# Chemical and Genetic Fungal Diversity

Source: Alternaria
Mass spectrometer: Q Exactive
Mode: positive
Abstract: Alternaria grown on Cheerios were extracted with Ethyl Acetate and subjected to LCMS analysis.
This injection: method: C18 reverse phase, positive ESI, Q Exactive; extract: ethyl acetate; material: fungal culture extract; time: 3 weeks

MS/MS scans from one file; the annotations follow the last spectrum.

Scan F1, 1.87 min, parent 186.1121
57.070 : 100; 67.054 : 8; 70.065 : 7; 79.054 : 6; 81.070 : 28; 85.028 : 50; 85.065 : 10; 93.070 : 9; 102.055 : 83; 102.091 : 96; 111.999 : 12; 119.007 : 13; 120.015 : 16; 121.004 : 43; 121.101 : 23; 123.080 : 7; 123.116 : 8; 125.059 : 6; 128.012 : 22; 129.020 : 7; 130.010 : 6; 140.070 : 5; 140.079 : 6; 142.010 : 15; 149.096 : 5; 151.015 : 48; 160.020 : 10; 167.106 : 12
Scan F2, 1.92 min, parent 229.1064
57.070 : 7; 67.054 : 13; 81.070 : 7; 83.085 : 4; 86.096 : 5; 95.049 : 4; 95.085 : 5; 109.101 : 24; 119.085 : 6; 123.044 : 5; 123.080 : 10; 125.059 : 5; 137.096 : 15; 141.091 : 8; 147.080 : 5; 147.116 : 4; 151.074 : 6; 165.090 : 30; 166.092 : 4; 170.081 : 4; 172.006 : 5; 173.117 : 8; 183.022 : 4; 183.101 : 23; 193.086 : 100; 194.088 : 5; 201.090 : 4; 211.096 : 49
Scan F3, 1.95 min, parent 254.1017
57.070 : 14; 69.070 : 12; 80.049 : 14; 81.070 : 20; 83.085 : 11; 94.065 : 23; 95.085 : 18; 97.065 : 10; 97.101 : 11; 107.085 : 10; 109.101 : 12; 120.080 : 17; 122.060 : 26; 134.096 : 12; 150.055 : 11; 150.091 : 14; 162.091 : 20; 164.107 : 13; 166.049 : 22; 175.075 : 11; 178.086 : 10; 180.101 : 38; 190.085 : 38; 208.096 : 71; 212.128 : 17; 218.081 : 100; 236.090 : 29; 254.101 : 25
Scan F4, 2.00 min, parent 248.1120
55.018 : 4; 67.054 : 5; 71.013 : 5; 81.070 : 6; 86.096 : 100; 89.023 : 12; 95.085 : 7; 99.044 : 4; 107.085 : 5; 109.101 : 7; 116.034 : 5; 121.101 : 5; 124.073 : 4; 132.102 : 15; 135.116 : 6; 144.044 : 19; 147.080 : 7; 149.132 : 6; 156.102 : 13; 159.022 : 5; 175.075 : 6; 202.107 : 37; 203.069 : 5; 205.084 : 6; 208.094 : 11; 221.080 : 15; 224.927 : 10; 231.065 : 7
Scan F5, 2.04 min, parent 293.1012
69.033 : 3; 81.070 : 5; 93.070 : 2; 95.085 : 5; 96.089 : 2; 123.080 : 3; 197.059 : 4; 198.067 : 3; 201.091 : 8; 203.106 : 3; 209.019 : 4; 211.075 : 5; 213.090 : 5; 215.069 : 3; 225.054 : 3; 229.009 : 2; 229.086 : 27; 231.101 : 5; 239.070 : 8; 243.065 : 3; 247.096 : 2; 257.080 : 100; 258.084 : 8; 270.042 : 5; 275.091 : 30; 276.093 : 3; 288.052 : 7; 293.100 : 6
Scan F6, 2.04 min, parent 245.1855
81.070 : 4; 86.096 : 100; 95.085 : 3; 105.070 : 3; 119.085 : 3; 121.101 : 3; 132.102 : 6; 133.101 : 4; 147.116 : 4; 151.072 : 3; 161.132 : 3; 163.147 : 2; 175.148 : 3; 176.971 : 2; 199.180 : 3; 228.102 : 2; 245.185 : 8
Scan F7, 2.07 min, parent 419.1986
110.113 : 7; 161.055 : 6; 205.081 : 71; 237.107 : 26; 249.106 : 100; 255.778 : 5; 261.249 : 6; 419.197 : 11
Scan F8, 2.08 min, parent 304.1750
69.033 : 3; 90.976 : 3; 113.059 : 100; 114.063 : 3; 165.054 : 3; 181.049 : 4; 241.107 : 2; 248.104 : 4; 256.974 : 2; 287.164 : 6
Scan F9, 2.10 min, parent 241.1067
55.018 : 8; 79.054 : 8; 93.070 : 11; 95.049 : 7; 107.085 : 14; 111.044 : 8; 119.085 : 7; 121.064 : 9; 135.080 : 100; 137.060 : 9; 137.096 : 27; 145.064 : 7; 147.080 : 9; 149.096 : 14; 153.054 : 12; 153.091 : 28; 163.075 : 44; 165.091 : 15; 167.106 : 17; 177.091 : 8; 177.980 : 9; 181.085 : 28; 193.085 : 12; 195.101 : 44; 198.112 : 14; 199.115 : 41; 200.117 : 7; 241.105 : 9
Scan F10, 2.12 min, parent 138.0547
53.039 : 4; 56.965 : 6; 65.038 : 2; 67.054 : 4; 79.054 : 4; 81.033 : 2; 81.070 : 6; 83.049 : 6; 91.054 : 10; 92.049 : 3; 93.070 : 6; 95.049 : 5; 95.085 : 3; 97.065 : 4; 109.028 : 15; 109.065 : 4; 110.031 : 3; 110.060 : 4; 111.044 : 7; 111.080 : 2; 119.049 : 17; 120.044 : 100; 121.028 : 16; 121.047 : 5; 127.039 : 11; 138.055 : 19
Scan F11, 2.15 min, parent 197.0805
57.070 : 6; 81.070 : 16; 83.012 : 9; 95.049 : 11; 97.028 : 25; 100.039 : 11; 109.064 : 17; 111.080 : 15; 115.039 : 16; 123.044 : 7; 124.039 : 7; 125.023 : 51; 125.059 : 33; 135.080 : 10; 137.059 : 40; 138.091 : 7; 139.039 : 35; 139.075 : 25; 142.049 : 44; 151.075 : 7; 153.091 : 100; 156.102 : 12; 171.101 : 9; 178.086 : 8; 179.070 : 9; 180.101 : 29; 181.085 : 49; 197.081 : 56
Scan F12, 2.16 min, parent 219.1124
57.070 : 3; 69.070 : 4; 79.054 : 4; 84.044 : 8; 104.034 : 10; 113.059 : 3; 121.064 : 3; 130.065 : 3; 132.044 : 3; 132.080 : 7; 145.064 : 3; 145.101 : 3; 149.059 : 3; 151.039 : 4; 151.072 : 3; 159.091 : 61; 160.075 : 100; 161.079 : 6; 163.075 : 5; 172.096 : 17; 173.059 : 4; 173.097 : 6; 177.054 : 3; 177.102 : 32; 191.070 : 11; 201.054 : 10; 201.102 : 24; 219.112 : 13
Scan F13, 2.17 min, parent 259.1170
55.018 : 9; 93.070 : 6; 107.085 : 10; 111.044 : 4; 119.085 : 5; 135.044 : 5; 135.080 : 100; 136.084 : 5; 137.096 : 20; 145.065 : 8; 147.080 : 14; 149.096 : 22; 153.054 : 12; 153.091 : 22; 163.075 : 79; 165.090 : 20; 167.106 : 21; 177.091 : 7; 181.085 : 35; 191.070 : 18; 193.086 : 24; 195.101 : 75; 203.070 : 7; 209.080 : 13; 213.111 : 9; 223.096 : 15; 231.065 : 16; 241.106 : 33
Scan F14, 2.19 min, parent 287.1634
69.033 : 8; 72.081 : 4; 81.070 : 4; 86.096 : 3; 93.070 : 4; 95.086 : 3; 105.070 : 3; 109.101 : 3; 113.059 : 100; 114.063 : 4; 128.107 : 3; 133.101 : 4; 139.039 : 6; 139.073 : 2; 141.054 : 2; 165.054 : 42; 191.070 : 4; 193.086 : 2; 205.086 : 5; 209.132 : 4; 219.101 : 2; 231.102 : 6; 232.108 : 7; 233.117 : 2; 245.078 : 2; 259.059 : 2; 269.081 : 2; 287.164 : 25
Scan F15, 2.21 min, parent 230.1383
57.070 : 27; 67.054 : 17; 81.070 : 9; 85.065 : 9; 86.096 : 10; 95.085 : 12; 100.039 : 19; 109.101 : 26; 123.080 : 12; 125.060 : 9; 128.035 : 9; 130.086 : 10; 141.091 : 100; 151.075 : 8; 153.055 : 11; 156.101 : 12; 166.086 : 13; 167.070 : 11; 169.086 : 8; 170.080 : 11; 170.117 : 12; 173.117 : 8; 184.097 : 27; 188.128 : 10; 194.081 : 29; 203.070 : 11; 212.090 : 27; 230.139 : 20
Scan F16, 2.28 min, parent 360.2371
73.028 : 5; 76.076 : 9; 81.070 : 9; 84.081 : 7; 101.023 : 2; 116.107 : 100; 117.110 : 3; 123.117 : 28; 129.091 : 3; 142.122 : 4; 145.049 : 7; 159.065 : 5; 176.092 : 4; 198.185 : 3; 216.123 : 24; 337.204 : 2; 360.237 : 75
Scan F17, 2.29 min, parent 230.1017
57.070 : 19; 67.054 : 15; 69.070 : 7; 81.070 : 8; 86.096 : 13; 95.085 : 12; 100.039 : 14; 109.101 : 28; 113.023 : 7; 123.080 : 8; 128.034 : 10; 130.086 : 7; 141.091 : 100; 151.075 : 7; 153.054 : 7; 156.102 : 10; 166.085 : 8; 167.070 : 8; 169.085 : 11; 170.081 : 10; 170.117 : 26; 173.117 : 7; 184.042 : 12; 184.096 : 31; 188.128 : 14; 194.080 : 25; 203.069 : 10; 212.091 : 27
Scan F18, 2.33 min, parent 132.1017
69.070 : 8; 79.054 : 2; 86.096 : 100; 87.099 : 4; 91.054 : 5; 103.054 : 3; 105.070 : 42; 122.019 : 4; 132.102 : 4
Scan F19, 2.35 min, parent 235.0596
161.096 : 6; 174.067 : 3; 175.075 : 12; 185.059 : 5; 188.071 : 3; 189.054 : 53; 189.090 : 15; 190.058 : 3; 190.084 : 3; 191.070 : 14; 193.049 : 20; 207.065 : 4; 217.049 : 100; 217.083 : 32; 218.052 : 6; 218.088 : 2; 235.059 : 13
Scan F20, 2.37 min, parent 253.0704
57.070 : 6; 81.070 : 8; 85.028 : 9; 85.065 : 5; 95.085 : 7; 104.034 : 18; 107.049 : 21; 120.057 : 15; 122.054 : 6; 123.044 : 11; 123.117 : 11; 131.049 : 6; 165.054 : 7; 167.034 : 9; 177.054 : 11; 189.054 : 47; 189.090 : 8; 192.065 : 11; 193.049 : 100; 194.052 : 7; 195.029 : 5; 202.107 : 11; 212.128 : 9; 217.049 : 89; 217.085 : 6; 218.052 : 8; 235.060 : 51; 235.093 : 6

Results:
F1 (186.1121): Ion formula C9H16NO3+; adduct and structure open.
Annotated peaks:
57.070 = C4H9+
67.054 = C5H7+
70.065 = C4H8N+
79.054 = C6H7+
81.070 = C6H9+
85.028 = C4H5O2+
85.065 = C5H9O+
93.070 = C7H9+
102.055 = C4H8NO2+
102.091 = C5H12NO+
123.080 = C8H11O+
125.059 = C7H9O2+
140.070 = C7H10NO2+
F2 (229.1064): C11H17O5+; most likely C11H16O5 as [M+H]+. No structure assigned. (p = 0.97).
Annotated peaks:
57.070 = C4H9+
67.054 = C5H7+
81.070 = C6H9+
95.085 = C7H11+
109.101 = C8H13+
119.085 = C9H11+
123.044 = C7H7O2+
123.080 = C8H11O+
125.059 = C7H9O2+
137.096 = C9H13O+
141.091 = C8H13O2+
147.080 = C10H11O+
165.090 = C10H13O2+
173.117 = C9H17O3+
183.101 = C10H15O3+
193.086 = C11H13O3+
211.096 = C11H15O4+
F3 (254.1017): Ion formula C12H16NO5+; adduct and structure open.
Annotated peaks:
57.070 = C4H9+
69.070 = C5H9+
80.049 = C5H6N+
81.070 = C6H9+
83.085 = C6H11+
94.065 = C6H8N+
95.085 = C7H11+
97.065 = C6H9O+
97.101 = C7H13+
107.085 = C8H11+
109.101 = C8H13+
120.080 = C8H10N+
122.060 = C7H8NO+
134.096 = C9H12N+
150.055 = C8H8NO2+
150.091 = C9H12NO+
162.091 = C10H12NO+
164.107 = C10H14NO+
166.049 = C8H8NO3+
175.075 = C11H11O2+
178.086 = C10H12NO2+
180.101 = C10H14NO2+
190.085 = C11H12NO2+
208.096 = C11H14NO3+
218.081 = C12H12NO3+
236.090 = C12H14NO4+
254.101 = C12H16NO5+ (precursor)
F4 (248.1120): C10H18NO6+; most likely C10H17NO6 as [M+H]+. No structure assigned. Class: Carboxylic acids and derivatives. (p = 0.97).
Annotated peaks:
55.018 = C3H3O+
67.054 = C5H7+
71.013 = C3H3O2+
81.070 = C6H9+
86.096 = C5H12N+
89.023 = C3H5O3+
95.085 = C7H11+
99.044 = C5H7O2+
107.085 = C8H11+
109.101 = C8H13+
116.034 = C4H6NO3+
132.102 = C6H14NO2+
144.044 = C9H6NO+
156.102 = C8H14NO2+
202.107 = C9H16NO4+
F5 (293.1012): Formula C15H16O6, ion [M+H]+. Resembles Altenuene (COc1cc(O)c2c(c1)C1=CC(O)C(O)CC1(C)OC2=O) but not peak for peak; possibly an isomer.
Annotated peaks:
69.033 = C4H5O+
197.059 = C13H9O2+
201.091 = C13H13O2+
203.106 = C13H15O2+
211.075 = C14H11O2+
213.090 = C14H13O2+
215.069 = C13H11O3+
225.054 = C14H9O3+
229.086 = C14H13O3+
231.101 = C14H15O3+
239.070 = C15H11O3+
257.080 = C15H13O4+
275.091 = C15H15O5+
293.100 = C15H17O6+ (precursor)
F6 (245.1855): C12H25N2O3+; most likely C12H24N2O3 as [M+H]+. No structure assigned. Class: Carboxylic acids and derivatives.
Chance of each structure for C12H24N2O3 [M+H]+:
Isoleucylisoleucine, CCC(C)C(N)C(=O)NC(C(=O)O)C(C)CC, p=0.06
Leucylleucine, CC(C)CC(N)C(=O)NC(CC(C)C)C(=O)O, p=0.05
H-Leu-Ile-OH, CCC(C)C(NC(=O)C(N)CC(C)C)C(=O)O, p=0.05
H-Ile-Leu-OH, CCC(C)C(N)C(=O)NC(CC(C)C)C(=O)O, p=0.04
other, p=0.80
Annotated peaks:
86.096 = C5H12N+
132.102 = C6H14NO2+
133.101 = C10H13+
245.185 = C12H25N2O3+ (precursor)
F7 (419.1986): Not annotated.
F8 (304.1750): C14H26NO6+; most likely C14H22O6 as [M+NH4]+. No structure assigned. Class: Carboxylic acids and derivatives.
Chance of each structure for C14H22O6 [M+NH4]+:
C=C(C)C(=O)OCCOCCOCCOC(=O)C(=C)C, p=0.62
other, p=0.38
Annotated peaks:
113.059 = C6H9O2+
F9 (241.1067): C12H17O5+; most likely C12H16O5 as [M+H]+. No structure assigned. (p = 0.90).
Annotated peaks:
55.018 = C3H3O+
79.054 = C6H7+
93.070 = C7H9+
95.049 = C6H7O+
107.085 = C8H11+
111.044 = C6H7O2+
119.085 = C9H11+
121.064 = C8H9O+
135.080 = C9H11O+
137.060 = C8H9O2+
137.096 = C9H13O+
145.064 = C10H9O+
147.080 = C10H11O+
149.096 = C10H13O+
153.054 = C8H9O3+
153.091 = C9H13O2+
163.075 = C10H11O2+
165.091 = C10H13O2+
167.106 = C10H15O2+
177.091 = C11H13O2+
181.085 = C10H13O3+
193.085 = C11H13O3+
195.101 = C11H15O3+
241.105 = C12H17O5+ (precursor)
F10 (138.0547): Ion formula C7H8NO2+; adduct and structure open.
Annotated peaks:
53.039 = C4H5+
83.049 = C5H7O+
95.049 = C6H7O+
109.028 = C6H5O2+
111.044 = C6H7O2+
120.044 = C7H6NO+
121.028 = C7H5O2+
138.055 = C7H8NO2+ (precursor)
F11 (197.0805): Ion formula C10H13O4+; adduct and structure open.
Annotated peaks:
57.070 = C4H9+
81.070 = C6H9+
83.012 = C4H3O2+
95.049 = C6H7O+
97.028 = C5H5O2+
109.064 = C7H9O+
111.080 = C7H11O+
115.039 = C5H7O3+
123.044 = C7H7O2+
125.023 = C6H5O3+
125.059 = C7H9O2+
135.080 = C9H11O+
137.059 = C8H9O2+
139.039 = C7H7O3+
139.075 = C8H11O2+
151.075 = C9H11O2+
153.091 = C9H13O2+
179.070 = C10H11O3+
197.081 = C10H13O4+ (precursor)
F12 (219.1124): C12H15N2O2+; most likely C12H14N2O2 as [M+H]+. No structure assigned. Class: Indoles and derivatives. (p = 0.82).
Annotated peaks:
69.070 = C5H9+
79.054 = C6H7+
84.044 = C4H6NO+
132.080 = C9H10N+
159.091 = C10H11N2+
160.075 = C10H10NO+
163.075 = C10H11O2+
173.059 = C11H9O2+
177.102 = C10H13N2O+
201.102 = C12H13N2O+
219.112 = C12H15N2O2+ (precursor)
F13 (259.1170): C12H19O6+; most likely C12H18O6 as [M+H]+. No structure assigned.
Annotated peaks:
55.018 = C3H3O+
93.070 = C7H9+
107.085 = C8H11+
111.044 = C6H7O2+
119.085 = C9H11+
135.044 = C8H7O2+
135.080 = C9H11O+
137.096 = C9H13O+
145.065 = C10H9O+
147.080 = C10H11O+
149.096 = C10H13O+
153.054 = C8H9O3+
153.091 = C9H13O2+
163.075 = C10H11O2+
165.090 = C10H13O2+
167.106 = C10H15O2+
177.091 = C11H13O2+
181.085 = C10H13O3+
191.070 = C11H11O3+
193.086 = C11H13O3+
195.101 = C11H15O3+
209.080 = C11H13O4+
213.111 = C11H17O4+
223.096 = C12H15O4+
241.106 = C12H17O5+
F14 (287.1634): Ion formula C18H23O3+; adduct and structure open.
Chance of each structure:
COc1cc(C2C(C)C=CC3CC=CCC32)oc(=O)c1C as [M+H]+ (in silico), p=0.07
prosolanapyrone II, CC=CC=CCCCCC=Cc1cc(OC)c(CO)c(=O)o1 as [M+H-H2O]+, p=0.05
other, p=0.88
Annotated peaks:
69.033 = C4H5O+
81.070 = C6H9+
113.059 = C6H9O2+
133.101 = C10H13+
139.039 = C7H7O3+
165.054 = C9H9O3+
205.086 = C12H13O3+
231.102 = C14H15O3+
287.164 = C18H23O3+ (precursor)
F15 (230.1383): C11H20NO4+; most likely C11H19NO4 as [M+H]+. No structure assigned.
Annotated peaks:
57.070 = C4H9+
67.054 = C5H7+
81.070 = C6H9+
85.065 = C5H9O+
86.096 = C5H12N+
95.085 = C7H11+
100.039 = C4H6NO2+
109.101 = C8H13+
123.080 = C8H11O+
125.060 = C7H9O2+
128.035 = C5H6NO3+
130.086 = C6H12NO2+
141.091 = C8H13O2+
151.075 = C9H11O2+
153.055 = C8H9O3+
156.101 = C8H14NO2+
166.086 = C9H12NO2+
167.070 = C9H11O3+
169.086 = C9H13O3+
170.080 = C8H12NO3+
170.117 = C9H16NO2+
173.117 = C9H17O3+
184.097 = C9H14NO3+
188.128 = C9H18NO3+
230.139 = C11H20NO4+ (precursor)
F16 (360.2371): C18H34NO6+; most likely C18H33NO6 as [M+H]+. No structure assigned. (p = 0.95).
Annotated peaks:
73.028 = C3H5O2+
76.076 = C3H10NO+
81.070 = C6H9+
84.081 = C5H10N+
116.107 = C6H14NO+
123.117 = C9H15+
142.122 = C8H16NO+
145.049 = C6H9O4+
159.065 = C7H11O4+
176.092 = C7H14NO4+
216.123 = C10H18NO4+
360.237 = C18H34NO6+ (precursor)
F17 (230.1017): C10H16NO5+; most likely C10H15NO5 as [M+H]+. No structure assigned.
Annotated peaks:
57.070 = C4H9+
67.054 = C5H7+
69.070 = C5H9+
81.070 = C6H9+
86.096 = C5H12N+
95.085 = C7H11+
100.039 = C4H6NO2+
109.101 = C8H13+
113.023 = C5H5O3+
123.080 = C8H11O+
128.034 = C5H6NO3+
130.086 = C6H12NO2+
141.091 = C8H13O2+
151.075 = C9H11O2+
153.054 = C8H9O3+
156.102 = C8H14NO2+
166.085 = C9H12NO2+
167.070 = C9H11O3+
169.085 = C9H13O3+
170.081 = C8H12NO3+
184.096 = C9H14NO3+
194.080 = C10H12NO3+
212.091 = C10H14NO4+
F18 (132.1017): C6H14NO2+; most likely C6H13NO2 as [M+H]+. No structure assigned. (p = 1.00).
Chance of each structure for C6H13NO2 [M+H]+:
Leucine, CC(C)CC(N)C(=O)O, p=0.15
Isoleucine, CCC(C)C(N)C(=O)O, p=0.04
Norleucine, CCCCC(N)C(=O)O, p=0.04
other, p=0.77
Annotated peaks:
69.070 = C5H9+
86.096 = C5H12N+
132.102 = C6H14NO2+ (precursor)
F19 (235.0596): C12H11O5+; most likely C12H10O5 as [M+H]+. No structure assigned. (p = 0.93).
Chance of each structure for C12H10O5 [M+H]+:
Cc1cc(=O)c2c(CC(=O)O)cc(O)cc2o1, p=0.12
Anhydrobrazilic Acid, COc1ccc2c(=O)c(CC(=O)O)coc2c1, p=0.08
6-acetyl-5,7-dihydroxy-2-methylchromen-4-one, CC(=O)c1c(O)cc2oc(C)cc(=O)c2c1O, p=0.04
other, p=0.76
Annotated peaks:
189.054 = C11H9O3+
191.070 = C11H11O3+
193.049 = C10H9O4+
217.049 = C12H9O4+
235.059 = C12H11O5+ (precursor)
F20 (253.0704): C12H13O6+; most likely C12H12O6 as [M+H]+. No structure assigned.
Chance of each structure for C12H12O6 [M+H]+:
CC1(O)CC(=O)c2c(CC(=O)O)cc(O)cc2O1 (in silico), p=0.12
other, p=0.88
Annotated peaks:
57.070 = C4H9+
81.070 = C6H9+
85.028 = C4H5O2+
85.065 = C5H9O+
107.049 = C7H7O+
120.057 = C8H8O+•
123.044 = C7H7O2+
131.049 = C9H7O+
165.054 = C9H9O3+
167.034 = C8H7O4+
177.054 = C10H9O3+
189.054 = C11H9O3+
193.049 = C10H9O4+
195.029 = C9H7O5+
217.049 = C12H9O4+
235.060 = C12H11O5+
